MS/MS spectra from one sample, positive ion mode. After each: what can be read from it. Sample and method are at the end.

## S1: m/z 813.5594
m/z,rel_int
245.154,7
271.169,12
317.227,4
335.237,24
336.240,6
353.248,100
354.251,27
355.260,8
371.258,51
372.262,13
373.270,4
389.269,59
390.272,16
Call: Ion formula C48H77O10+; adduct and structure open. Likely class: Steroids and steroid derivatives. Elutes at 4.9 min.
Annotated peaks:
245.154 C16H21O2+
271.169 C18H23O2+
317.227 C24H29+
335.237 C24H31O+
353.248 C24H33O2+
371.258 C24H35O3+
389.269 C24H37O4+

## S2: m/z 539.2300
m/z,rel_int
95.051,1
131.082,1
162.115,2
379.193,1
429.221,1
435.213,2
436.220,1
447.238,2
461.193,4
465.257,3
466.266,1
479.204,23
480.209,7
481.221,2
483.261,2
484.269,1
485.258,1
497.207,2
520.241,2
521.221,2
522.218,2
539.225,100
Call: Ion formula C28H36NaO9+; adduct and structure open. Elutes at 4.8 min.
Annotated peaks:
447.238 C25H35O7+ loss of C3HNaO2
481.221 C28H33O7+ loss of H3NaO2
539.225 C28H36NaO9+ (precursor)

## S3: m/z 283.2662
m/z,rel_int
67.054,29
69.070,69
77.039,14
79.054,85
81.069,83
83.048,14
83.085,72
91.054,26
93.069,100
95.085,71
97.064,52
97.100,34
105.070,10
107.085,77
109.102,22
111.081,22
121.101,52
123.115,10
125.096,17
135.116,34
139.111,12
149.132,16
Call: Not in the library, but it fragments like FA 18:2 offset by +2.0157 = +H2. Likely C18H34O2, observed as [M+H]+. Suggests two more hydrogens (a reduced form). The scaffold is a hypothesis. Elutes at 7.1 min.
Annotated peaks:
67.054 C5H7+
69.070 C5H9+
79.054 C6H7+
81.069 C6H9+
83.048 C5H7O+
83.085 C6H11+
91.054 C7H7+
93.069 C7H9+
95.085 C7H11+
97.064 C6H9O+
97.100 C7H13+
105.070 C8H9+
107.085 C8H11+
111.081 C7H11O+
121.101 C9H13+
125.096 C8H13O+
135.116 C10H15+
139.111 C9H15O+
149.132 C11H17+

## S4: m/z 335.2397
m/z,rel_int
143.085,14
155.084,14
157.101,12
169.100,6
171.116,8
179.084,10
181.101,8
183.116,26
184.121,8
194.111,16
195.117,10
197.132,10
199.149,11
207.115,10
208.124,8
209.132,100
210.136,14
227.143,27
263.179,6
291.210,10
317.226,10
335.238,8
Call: Ion formula C24H31O+; adduct and structure open. Elutes at 4.9 min.
Annotated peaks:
143.085 C11H11+
157.101 C12H13+
169.100 C13H13+
171.116 C13H15+
179.084 C14H11+
181.101 C14H13+
183.116 C14H15+
195.117 C15H15+
197.132 C15H17+
209.132 C16H17+
227.143 C16H19O+
263.179 C20H23+ loss of C4H8O
291.210 C22H27+ loss of C2H4O
317.226 C24H29+ loss of H2O
335.238 C24H31O+ (precursor)

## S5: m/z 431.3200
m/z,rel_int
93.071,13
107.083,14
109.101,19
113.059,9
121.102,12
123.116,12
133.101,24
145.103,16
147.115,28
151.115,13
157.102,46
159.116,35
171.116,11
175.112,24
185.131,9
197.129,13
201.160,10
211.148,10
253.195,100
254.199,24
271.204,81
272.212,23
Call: C27H43O4+; most likely C27H42O4 as [M+H]+. No structure assigned. Likely class: Steroids and steroid derivatives. Elutes at 6.7 min.
Annotated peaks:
109.101 C8H13+
113.059 C6H9O2+
123.116 C9H15+
133.101 C10H13+
159.116 C12H15+
171.116 C13H15+
175.112 C12H15O+
185.131 C14H17+
211.148 C16H19+
253.195 C19H25+
271.204 C19H27O+
272.212 C19H28O+•

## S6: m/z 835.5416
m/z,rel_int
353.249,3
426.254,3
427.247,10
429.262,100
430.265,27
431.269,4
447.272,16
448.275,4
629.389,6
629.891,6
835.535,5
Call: Ion formula C48H76NaO10+; adduct and structure open. Elutes at 4.9 min.
Annotated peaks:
427.247 C26H35O5+
835.535 C48H76NaO10+ (precursor)

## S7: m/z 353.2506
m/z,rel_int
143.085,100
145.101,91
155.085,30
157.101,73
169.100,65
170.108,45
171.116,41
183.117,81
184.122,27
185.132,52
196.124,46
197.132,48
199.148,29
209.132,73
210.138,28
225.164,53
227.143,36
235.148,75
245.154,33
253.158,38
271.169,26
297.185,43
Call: Ion formula C24H33O2+; adduct and structure open. Likely class: Steroids and steroid derivatives. Elutes at 4.9 min.
Annotated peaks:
143.085 C11H11+
145.101 C11H13+
155.085 C12H11+
157.101 C12H13+
169.100 C13H13+
170.108 C13H14+•
171.116 C13H15+
183.117 C14H15+
185.132 C14H17+
196.124 C15H16+•
197.132 C15H17+
199.148 C15H19+
209.132 C16H17+
225.164 C17H21+
235.148 C18H19+
245.154 C16H21O2+
253.158 C18H21O+
271.169 C18H23O2+ loss of C6H10
297.185 C20H25O2+ loss of C4H8

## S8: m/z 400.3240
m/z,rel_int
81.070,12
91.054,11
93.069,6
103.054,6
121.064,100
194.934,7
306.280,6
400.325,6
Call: Ion formula C26H42NO2+; adduct and structure open. Elutes at 7.8 min.
Annotated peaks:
81.070 C6H9+
91.054 C7H7+
93.069 C7H9+
103.054 C8H7+
121.064 C8H9O+

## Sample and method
Sample origin: Homo sapiens
MS platform: maXis
Preparation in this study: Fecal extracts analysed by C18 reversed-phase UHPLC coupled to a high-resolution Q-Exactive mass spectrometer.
Study design: Untargeted metabolomics of human fecal samples from people with inflammatory bowel disease (Crohn's disease, ulcerative colitis) and healthy people, to relate metabolite profiles to disease group and severity. Runs include extraction blanks, no-injection blanks and standard mixes.
Sample: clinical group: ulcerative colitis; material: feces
Data set: IBD Severity Part 2 Human Samples
Accession: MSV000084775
